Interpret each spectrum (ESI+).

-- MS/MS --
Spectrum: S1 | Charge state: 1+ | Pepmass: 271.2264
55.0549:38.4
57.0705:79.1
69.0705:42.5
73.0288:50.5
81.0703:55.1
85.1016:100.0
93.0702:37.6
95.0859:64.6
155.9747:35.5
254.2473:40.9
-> The ion is C16H31O3+. (p = 0.98). Elutes at 174 s.
Fragment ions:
  m/z 55.0549 C4H7+
  m/z 57.0705 C4H9+
  m/z 69.0705 C5H9+
  m/z 73.0288 C3H5O2+
  m/z 81.0703 C6H9+
  m/z 85.1016 C6H13+
  m/z 93.0702 C7H9+
  m/z 95.0859 C7H11+

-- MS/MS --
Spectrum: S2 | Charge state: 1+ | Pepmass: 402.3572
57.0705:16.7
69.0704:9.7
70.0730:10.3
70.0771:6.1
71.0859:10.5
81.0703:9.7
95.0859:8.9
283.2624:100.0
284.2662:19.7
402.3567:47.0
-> The ion is C23H48NO4+. (p = 0.99). Elutes at 177 s.
Fragment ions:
  m/z 57.0705 C4H9+
  m/z 69.0704 C5H9+
  m/z 71.0859 C5H11+
  m/z 81.0703 C6H9+
  m/z 95.0859 C7H11+
  m/z 283.2624 C18H35O2+
  m/z 402.3567 C23H48NO4+ precursor

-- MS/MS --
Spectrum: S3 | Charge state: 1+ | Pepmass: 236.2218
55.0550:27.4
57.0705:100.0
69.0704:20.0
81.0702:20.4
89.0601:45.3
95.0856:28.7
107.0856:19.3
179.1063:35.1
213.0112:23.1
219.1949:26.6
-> Ion C12H30NO3+, likely [M+NH4]+ of C12H26O3; structure open. Class: Organooxygen compounds. (p = 0.99). Elutes at 177 s.
Fragment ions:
  m/z 55.0550 C4H7+
  m/z 57.0705 C4H9+
  m/z 69.0704 C5H9+
  m/z 81.0702 C6H9+
  m/z 95.0856 C7H11+
  m/z 107.0856 C8H11+
  m/z 219.1949 C12H27O3+
Chance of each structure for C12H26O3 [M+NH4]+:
  1-[2-(2-butoxyethoxy)ethoxy]butane, CCCCOCCOCCOCCCC 0.39
  other 0.61

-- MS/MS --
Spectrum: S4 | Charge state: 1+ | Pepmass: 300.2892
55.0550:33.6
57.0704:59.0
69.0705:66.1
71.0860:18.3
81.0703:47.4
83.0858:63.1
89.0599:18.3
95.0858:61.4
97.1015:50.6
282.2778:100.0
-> The ion is C18H38NO2+. Class: Fatty Acyls. (p = 1.00). Elutes at 180 s.
Fragment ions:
  m/z 55.0550 C4H7+
  m/z 57.0704 C4H9+
  m/z 69.0705 C5H9+
  m/z 71.0860 C5H11+
  m/z 81.0703 C6H9+
  m/z 83.0858 C6H11+
  m/z 95.0858 C7H11+
  m/z 97.1015 C7H13+
  m/z 282.2778 C18H36NO+

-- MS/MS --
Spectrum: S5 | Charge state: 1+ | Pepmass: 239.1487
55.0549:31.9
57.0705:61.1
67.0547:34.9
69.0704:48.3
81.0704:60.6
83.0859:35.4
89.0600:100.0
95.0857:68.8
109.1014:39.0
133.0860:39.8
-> The ion is C10H23O6+. (p = 0.98). Elutes at 181 s.
Fragment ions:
  m/z 55.0549 C4H7+
  m/z 57.0705 C4H9+
  m/z 67.0547 C5H7+
  m/z 69.0704 C5H9+
  m/z 81.0704 C6H9+
  m/z 83.0859 C6H11+
  m/z 89.0600 C4H9O2+
  m/z 95.0857 C7H11+
  m/z 109.1014 C8H13+
  m/z 133.0860 C6H13O3+
Chance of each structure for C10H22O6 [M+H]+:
  pentaethylene glycol, OCCOCCOCCOCCOCCO 0.30
  other 0.70

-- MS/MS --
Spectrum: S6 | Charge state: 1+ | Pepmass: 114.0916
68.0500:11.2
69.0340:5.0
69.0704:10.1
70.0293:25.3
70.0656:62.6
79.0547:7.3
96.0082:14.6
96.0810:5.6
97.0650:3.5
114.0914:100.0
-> The ion is C6H12NO+. (p = 0.93). Elutes at 183 s.
Fragment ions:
  m/z 68.0500 C4H6N+
  m/z 69.0340 C4H5O+
  m/z 69.0704 C5H9+
  m/z 70.0293 C3H4NO+
  m/z 70.0656 C4H8N+
  m/z 79.0547 C6H7+
  m/z 96.0810 C6H10N+
  m/z 97.0650 C6H9O+
  m/z 114.0914 C6H12NO+ precursor

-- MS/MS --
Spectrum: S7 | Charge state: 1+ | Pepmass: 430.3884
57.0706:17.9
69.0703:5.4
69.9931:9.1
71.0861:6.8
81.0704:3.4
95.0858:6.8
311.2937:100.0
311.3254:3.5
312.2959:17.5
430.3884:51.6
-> The ion is C25H52NO4+. Class: Fatty Acyls. (p = 0.93). Elutes at 183 s.
Fragment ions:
  m/z 57.0706 C4H9+
  m/z 69.0703 C5H9+
  m/z 69.9931 C2NO2+
  m/z 71.0861 C5H11+
  m/z 95.0858 C7H11+
  m/z 311.2937 C20H39O2+
  m/z 430.3884 C25H52NO4+ precursor
Chance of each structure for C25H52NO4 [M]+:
  bis(2-hydroxyethyl)-methyl-(2-octadecanoyloxyethyl)azanium, CCCCCCCCCCCCCCCCCC(=O)OCC[N+](C)(CCO)CCO 0.36
  other 0.64

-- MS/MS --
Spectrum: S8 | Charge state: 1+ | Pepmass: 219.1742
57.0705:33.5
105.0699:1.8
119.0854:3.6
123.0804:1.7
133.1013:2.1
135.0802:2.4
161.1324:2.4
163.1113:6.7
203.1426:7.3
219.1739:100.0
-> The ion is C15H23O+. (p = 1.00). Elutes at 185 s.
Fragment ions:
  m/z 57.0705 C4H9+
  m/z 105.0699 C8H9+
  m/z 119.0854 C9H11+
  m/z 123.0804 C8H11O+
  m/z 133.1013 C10H13+
  m/z 135.0802 C9H11O+
  m/z 161.1324 C12H17+
  m/z 163.1113 C11H15O+
  m/z 203.1426 C14H19O+
  m/z 219.1739 C15H23O+ precursor

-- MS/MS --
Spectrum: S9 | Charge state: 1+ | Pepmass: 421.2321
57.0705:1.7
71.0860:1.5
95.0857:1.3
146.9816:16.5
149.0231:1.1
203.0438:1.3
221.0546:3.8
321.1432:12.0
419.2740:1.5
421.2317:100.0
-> Ion C18H39NaO7P+, likely [M+Na]+ of C18H39O7P; structure open. Class: Organic phosphoric acids and derivatives. (p = 0.97). Elutes at 185 s.
Fragment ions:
  m/z 57.0705 C4H9+
  m/z 71.0860 C5H11+
  m/z 95.0857 C7H11+
  m/z 146.9816 C2H5NaO4P+
  m/z 203.0438 C6H13NaO4P+
  m/z 221.0546 C6H15NaO5P+
  m/z 321.1432 C12H27NaO6P+
  m/z 421.2317 C18H39NaO7P+ precursor
Chance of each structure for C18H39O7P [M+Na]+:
  Tri(butoxyethyl)phosphate, CCCCOCCOP(=O)(OCCOCCCC)OCCOCCCC 0.17
  other 0.83

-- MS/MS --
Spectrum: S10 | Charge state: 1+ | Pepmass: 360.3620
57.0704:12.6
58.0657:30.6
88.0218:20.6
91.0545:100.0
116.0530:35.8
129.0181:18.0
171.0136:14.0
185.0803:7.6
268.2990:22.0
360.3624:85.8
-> The ion is C25H46N+. Class: Benzene and substituted derivatives. (p = 1.00). Elutes at 187 s.
Fragment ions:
  m/z 57.0704 C4H9+
  m/z 58.0657 C3H8N+
  m/z 91.0545 C7H7+
  m/z 268.2990 C18H38N+
  m/z 360.3624 C25H46N+ precursor

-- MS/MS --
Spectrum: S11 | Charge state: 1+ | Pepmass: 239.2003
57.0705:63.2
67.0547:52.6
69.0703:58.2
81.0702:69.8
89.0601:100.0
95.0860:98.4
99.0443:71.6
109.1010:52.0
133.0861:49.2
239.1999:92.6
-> Ion C15H27O2+, likely [M+H]+ of C15H26O2; structure open. (p = 0.95). Elutes at 188 s.
Fragment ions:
  m/z 57.0705 C4H9+
  m/z 67.0547 C5H7+
  m/z 69.0703 C5H9+
  m/z 81.0702 C6H9+
  m/z 95.0860 C7H11+
  m/z 99.0443 C5H7O2+
  m/z 109.1010 C8H13+
  m/z 239.1999 C15H27O2+ precursor

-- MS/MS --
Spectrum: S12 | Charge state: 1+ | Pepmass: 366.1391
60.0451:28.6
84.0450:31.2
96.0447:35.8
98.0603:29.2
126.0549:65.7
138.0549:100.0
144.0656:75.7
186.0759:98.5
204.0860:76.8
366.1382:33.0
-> The ion is C14H24NO10+. Class: Organooxygen compounds. (p = 1.00). Elutes at 194 s.
Fragment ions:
  m/z 60.0451 C2H6NO+
  m/z 84.0450 C4H6NO+
  m/z 96.0447 C5H6NO+
  m/z 98.0603 C5H8NO+
  m/z 126.0549 C6H8NO2+
  m/z 138.0549 C7H8NO2+
  m/z 144.0656 C6H10NO3+
  m/z 186.0759 C8H12NO4+
  m/z 204.0860 C8H14NO5+
  m/z 366.1382 C14H24NO10+ precursor

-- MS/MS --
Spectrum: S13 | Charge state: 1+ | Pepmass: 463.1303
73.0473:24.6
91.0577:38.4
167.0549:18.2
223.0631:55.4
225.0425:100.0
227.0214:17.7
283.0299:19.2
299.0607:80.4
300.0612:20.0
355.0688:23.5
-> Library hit: O=S(=O)(c1cccc2c1CC(C(=O)O)C2)N1C(C)CN(c2ccc(OC(F)(F)F)cc2)CC1C; C23H25F3N2O5S; [M+H-2H2O]+. No standard was run, so an isomer is possible. Elutes at 198 s.
Fragment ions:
  m/z 91.0577 C4H11S+
  m/z 283.0299 C15H9NO3S+•
  m/z 299.0607 C16H13NO3S+•
  m/z 355.0688 C19H10F3N2O2+

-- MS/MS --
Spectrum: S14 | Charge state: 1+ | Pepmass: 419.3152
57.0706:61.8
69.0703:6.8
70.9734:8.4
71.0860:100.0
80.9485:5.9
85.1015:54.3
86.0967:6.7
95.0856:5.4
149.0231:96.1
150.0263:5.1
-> Best formula C26H42O4 as [M+H]+; not identified further. Elutes at 227 s.
Fragment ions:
  m/z 57.0706 C4H9+
  m/z 69.0703 C5H9+
  m/z 71.0860 C5H11+
  m/z 85.1015 C6H13+
  m/z 95.0856 C7H11+
  m/z 149.0231 C8H5O3+

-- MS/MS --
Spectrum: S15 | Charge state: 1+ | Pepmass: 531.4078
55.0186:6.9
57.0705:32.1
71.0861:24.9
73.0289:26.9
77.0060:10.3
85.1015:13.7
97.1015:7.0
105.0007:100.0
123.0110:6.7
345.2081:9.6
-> C30H58O5S, [M+H]+: CCCCCCCCCCCCOC(=O)CCSCCC(=O)OCCCCCCC(O)CCCCC or an isomer (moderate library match). Branching and double-bond position are not determined by this spectrum. Belongs to Organic acids and derivatives / Carboxylic acids and derivatives. Elutes at 233 s.
Fragment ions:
  m/z 71.0861 C5H11+
  m/z 73.0289 C3H5O2+
  m/z 77.0060 C2H5OS+
  m/z 85.1015 C6H13+
  m/z 97.1015 C7H13+
  m/z 105.0007 C3H5O2S+
  m/z 123.0110 C3H7O3S+
  m/z 345.2081 C18H33O4S+

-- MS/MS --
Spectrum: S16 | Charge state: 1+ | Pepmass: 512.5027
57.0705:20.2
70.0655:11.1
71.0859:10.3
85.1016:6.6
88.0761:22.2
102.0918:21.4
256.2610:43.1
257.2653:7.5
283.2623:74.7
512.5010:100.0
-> The ion is C32H66NO3+. (p = 0.99). Elutes at 234 s.
Fragment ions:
  m/z 57.0705 C4H9+
  m/z 70.0655 C4H8N+
  m/z 71.0859 C5H11+
  m/z 85.1016 C6H13+
  m/z 88.0761 C4H10NO+
  m/z 102.0918 C5H12NO+
  m/z 283.2623 C18H35O2+
  m/z 512.5010 C32H66NO3+ precursor

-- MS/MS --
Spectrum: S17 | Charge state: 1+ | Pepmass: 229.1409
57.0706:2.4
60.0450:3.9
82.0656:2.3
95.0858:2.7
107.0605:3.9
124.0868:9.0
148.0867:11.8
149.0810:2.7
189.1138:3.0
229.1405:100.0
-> Ion C10H22NaO4+, likely [M+Na]+ of C10H22O4; structure open. Another ion of the same compound would help confirm this. (p = 0.90). Elutes at 236 s.
Fragment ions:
  m/z 57.0706 C4H9+
  m/z 95.0858 C7H11+
  m/z 149.0810 C6H13O4+
  m/z 229.1405 C10H22NaO4+ precursor

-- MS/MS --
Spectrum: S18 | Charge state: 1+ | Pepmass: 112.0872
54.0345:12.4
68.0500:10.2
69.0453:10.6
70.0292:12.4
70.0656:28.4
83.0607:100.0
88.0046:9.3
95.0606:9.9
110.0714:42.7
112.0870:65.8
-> Ion C5H10N3+, likely [M+H]+ of C5H9N3; structure open. (p = 0.91). Elutes at 238 s.
Fragment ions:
  m/z 54.0345 C3H4N+
  m/z 68.0500 C4H6N+
  m/z 69.0453 C3H5N2+
  m/z 70.0656 C4H8N+
  m/z 83.0607 C4H7N2+
  m/z 95.0606 C5H7N2+
  m/z 112.0870 C5H10N3+ precursor

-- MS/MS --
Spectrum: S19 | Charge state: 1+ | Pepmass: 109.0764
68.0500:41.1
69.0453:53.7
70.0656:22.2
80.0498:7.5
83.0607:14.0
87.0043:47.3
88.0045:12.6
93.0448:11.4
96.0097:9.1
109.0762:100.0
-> The ion is C6H9N2+. (p = 0.90). Elutes at 247 s.
Fragment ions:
  m/z 68.0500 C4H6N+
  m/z 69.0453 C3H5N2+
  m/z 70.0656 C4H8N+
  m/z 80.0498 C5H6N+
  m/z 83.0607 C4H7N2+
  m/z 93.0448 C5H5N2+
  m/z 109.0762 C6H9N2+ precursor

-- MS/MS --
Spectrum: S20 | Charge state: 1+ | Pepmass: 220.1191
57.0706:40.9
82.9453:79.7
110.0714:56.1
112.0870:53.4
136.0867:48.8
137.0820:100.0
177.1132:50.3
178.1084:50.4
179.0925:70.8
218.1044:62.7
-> The ion is C10H14N5O+. Another ion of the same compound would help confirm this. (p = 0.94). Elutes at 251 s.
Fragment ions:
  m/z 57.0706 C4H9+
  m/z 110.0714 C5H8N3+
  m/z 112.0870 C5H10N3+
  m/z 136.0867 C7H10N3+
  m/z 137.0820 C6H9N4+
  m/z 178.1084 C8H12N5+
  m/z 179.0925 C8H11N4O+

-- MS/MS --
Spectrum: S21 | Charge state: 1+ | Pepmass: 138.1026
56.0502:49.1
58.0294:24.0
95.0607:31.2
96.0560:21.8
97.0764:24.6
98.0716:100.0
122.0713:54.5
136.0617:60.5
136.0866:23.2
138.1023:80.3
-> The ion is C7H12N3+. (p = 0.99). Elutes at 261 s.
Fragment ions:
  m/z 56.0502 C3H6N+
  m/z 95.0607 C5H7N2+
  m/z 96.0560 C4H6N3+
  m/z 97.0764 C5H9N2+
  m/z 98.0716 C4H8N3+
  m/z 122.0713 C6H8N3+
  m/z 138.1023 C7H12N3+ precursor

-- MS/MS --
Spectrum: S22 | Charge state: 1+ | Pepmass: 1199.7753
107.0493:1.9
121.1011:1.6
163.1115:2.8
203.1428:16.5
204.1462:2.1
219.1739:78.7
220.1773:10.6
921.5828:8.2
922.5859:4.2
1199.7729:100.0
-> C73H108O12, seen as [M+Na]+; assigned to Antioxidant 1010, CC(C)(C)c1cc(CCC(=O)OCC(COC(=O)CCc2cc(C(C)(C)C)c(O)c(C(C)(C)C)c2)(COC(=O)CCc2cc(C(C)(C)C)c(O)c(C(C)(C)C)c2)COC(=O)CCc2cc(C(C)(C)C)c(O)c(C(C)(C)C)c2)cc(C(C)(C)C)c1O. (p = 0.95). Elutes at 265 s.
Fragment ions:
  m/z 203.1428 C14H19O+
  m/z 219.1739 C15H23O+
  m/z 921.5828 C56H82NaO9+
  m/z 1199.7729 C73H108NaO12+ precursor
Chance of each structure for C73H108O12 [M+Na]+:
  Antioxidant 1010, CC(C)(C)c1cc(CCC(=O)OCC(COC(=O)CCc2cc(C(C)(C)C)c(O)c(C(C)(C)C)c2)(COC(=O)CCc2cc(C(C)(C)C)c(O)c(C(C)(C)C)c2)COC(=O)CCc2cc(C(C)(C)C)c(O)c(C(C)(C)C)c2)cc(C(C)(C)C)c1O 0.95
  other 0.05

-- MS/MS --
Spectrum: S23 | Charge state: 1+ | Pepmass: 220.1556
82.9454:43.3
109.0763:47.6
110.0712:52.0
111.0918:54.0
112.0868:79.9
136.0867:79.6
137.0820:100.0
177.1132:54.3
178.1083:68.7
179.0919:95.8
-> The ion is C11H18N5+. Another ion of the same compound would help confirm this. (p = 0.98). Elutes at 270 s.
Fragment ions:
  m/z 109.0763 C6H9N2+
  m/z 110.0712 C5H8N3+
  m/z 111.0918 C6H11N2+
  m/z 112.0868 C5H10N3+
  m/z 136.0867 C7H10N3+
  m/z 137.0820 C6H9N4+
  m/z 178.1083 C8H12N5+

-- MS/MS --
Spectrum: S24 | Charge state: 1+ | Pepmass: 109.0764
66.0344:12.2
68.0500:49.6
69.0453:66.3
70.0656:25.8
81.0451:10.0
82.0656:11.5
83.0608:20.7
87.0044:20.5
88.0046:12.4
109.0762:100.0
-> The ion is C6H9N2+. (p = 0.90). Elutes at 286 s.
Fragment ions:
  m/z 66.0344 C4H4N+
  m/z 68.0500 C4H6N+
  m/z 69.0453 C3H5N2+
  m/z 70.0656 C4H8N+
  m/z 81.0451 C4H5N2+
  m/z 82.0656 C5H8N+
  m/z 83.0608 C4H7N2+
  m/z 109.0762 C6H9N2+ precursor

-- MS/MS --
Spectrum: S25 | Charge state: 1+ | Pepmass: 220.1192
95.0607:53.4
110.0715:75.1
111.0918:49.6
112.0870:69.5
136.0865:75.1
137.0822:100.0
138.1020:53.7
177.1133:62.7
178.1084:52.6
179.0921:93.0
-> Ion formula probably C10H14N5O+. (p = 0.69). Elutes at 294 s.
Fragment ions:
  m/z 95.0607 C5H7N2+
  m/z 110.0715 C5H8N3+
  m/z 111.0918 C6H11N2+
  m/z 112.0870 C5H10N3+
  m/z 136.0865 C7H10N3+
  m/z 137.0822 C6H9N4+
  m/z 138.1020 C7H12N3+
  m/z 178.1084 C8H12N5+
  m/z 179.0921 C8H11N4O+

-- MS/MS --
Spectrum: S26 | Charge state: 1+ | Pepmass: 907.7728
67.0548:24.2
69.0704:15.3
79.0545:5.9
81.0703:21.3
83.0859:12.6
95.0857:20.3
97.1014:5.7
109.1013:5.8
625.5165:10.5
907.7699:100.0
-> Ion formula probably C57H104NaO6+. Elutes at 300 s.
Fragment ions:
  m/z 67.0548 C5H7+
  m/z 69.0704 C5H9+
  m/z 79.0545 C6H7+
  m/z 81.0703 C6H9+
  m/z 83.0859 C6H11+
  m/z 95.0857 C7H11+
  m/z 97.1014 C7H13+
  m/z 109.1013 C8H13+
  m/z 907.7699 C57H104NaO6+ precursor

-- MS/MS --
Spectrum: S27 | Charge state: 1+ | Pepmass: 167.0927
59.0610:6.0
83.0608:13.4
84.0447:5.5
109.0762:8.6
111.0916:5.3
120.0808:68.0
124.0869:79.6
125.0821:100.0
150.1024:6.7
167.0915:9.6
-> The ion is C7H11N4O+. (p = 0.93). Elutes at 304 s.
Fragment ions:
  m/z 59.0610 C2H7N2+
  m/z 83.0608 C4H7N2+
  m/z 84.0447 C4H6NO+
  m/z 109.0762 C6H9N2+
  m/z 111.0916 C6H11N2+
  m/z 124.0869 C6H10N3+
  m/z 125.0821 C5H9N4+
  m/z 167.0915 C7H11N4O+ precursor

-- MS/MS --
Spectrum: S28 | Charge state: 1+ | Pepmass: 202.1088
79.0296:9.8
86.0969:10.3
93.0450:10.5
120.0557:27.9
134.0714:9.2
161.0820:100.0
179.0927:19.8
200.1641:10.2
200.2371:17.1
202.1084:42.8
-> The ion is C10H12N5+. (p = 0.99). Elutes at 306 s.
Fragment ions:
  m/z 79.0296 C4H3N2+
  m/z 93.0450 C5H5N2+
  m/z 120.0557 C6H6N3+
  m/z 134.0714 C7H8N3+
  m/z 161.0820 C8H9N4+
  m/z 202.1084 C10H12N5+ precursor

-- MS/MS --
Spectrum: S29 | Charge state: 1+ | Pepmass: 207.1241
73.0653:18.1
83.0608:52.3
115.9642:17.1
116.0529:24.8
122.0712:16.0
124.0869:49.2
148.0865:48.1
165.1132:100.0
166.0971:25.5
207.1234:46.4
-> Ion formula probably C10H15N4O+. (p = 0.60). Elutes at 327 s.
Fragment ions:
  m/z 73.0653 C4H9O+
  m/z 83.0608 C4H7N2+
  m/z 122.0712 C6H8N3+
  m/z 124.0869 C6H10N3+
  m/z 148.0865 C8H10N3+
  m/z 165.1132 C8H13N4+
  m/z 166.0971 C8H12N3O+
  m/z 207.1234 C10H15N4O+ precursor

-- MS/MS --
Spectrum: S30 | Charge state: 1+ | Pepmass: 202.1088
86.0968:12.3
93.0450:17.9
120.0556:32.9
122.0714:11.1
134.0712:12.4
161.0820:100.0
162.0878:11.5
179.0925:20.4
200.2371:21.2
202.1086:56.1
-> The ion is C10H12N5+. (p = 0.99). Elutes at 328 s.
Fragment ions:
  m/z 93.0450 C5H5N2+
  m/z 120.0556 C6H6N3+
  m/z 122.0714 C6H8N3+
  m/z 134.0712 C7H8N3+
  m/z 161.0820 C8H9N4+
  m/z 202.1086 C10H12N5+ precursor

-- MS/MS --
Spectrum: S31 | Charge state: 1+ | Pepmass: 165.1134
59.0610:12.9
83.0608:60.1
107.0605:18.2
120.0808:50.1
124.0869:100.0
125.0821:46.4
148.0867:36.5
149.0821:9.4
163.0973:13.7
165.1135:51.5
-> The ion is C8H13N4+. (p = 0.99). Elutes at 331 s.
Fragment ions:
  m/z 59.0610 C2H7N2+
  m/z 83.0608 C4H7N2+
  m/z 107.0605 C6H7N2+
  m/z 124.0869 C6H10N3+
  m/z 125.0821 C5H9N4+
  m/z 148.0867 C8H10N3+
  m/z 149.0821 C7H9N4+
  m/z 165.1135 C8H13N4+ precursor

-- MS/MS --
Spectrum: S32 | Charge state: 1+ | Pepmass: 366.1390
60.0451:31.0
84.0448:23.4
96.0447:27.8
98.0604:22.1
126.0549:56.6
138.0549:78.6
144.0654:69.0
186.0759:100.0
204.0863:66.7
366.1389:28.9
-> The ion is C14H24NO10+. Class: Organooxygen compounds. (p = 1.00). Elutes at 338 s.
Fragment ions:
  m/z 60.0451 C2H6NO+
  m/z 84.0448 C4H6NO+
  m/z 96.0447 C5H6NO+
  m/z 98.0604 C5H8NO+
  m/z 126.0549 C6H8NO2+
  m/z 138.0549 C7H8NO2+
  m/z 144.0654 C6H10NO3+
  m/z 186.0759 C8H12NO4+
  m/z 204.0863 C8H14NO5+
  m/z 366.1389 C14H24NO10+ precursor

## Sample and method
Instrument: Q Exactive Plus
Preparation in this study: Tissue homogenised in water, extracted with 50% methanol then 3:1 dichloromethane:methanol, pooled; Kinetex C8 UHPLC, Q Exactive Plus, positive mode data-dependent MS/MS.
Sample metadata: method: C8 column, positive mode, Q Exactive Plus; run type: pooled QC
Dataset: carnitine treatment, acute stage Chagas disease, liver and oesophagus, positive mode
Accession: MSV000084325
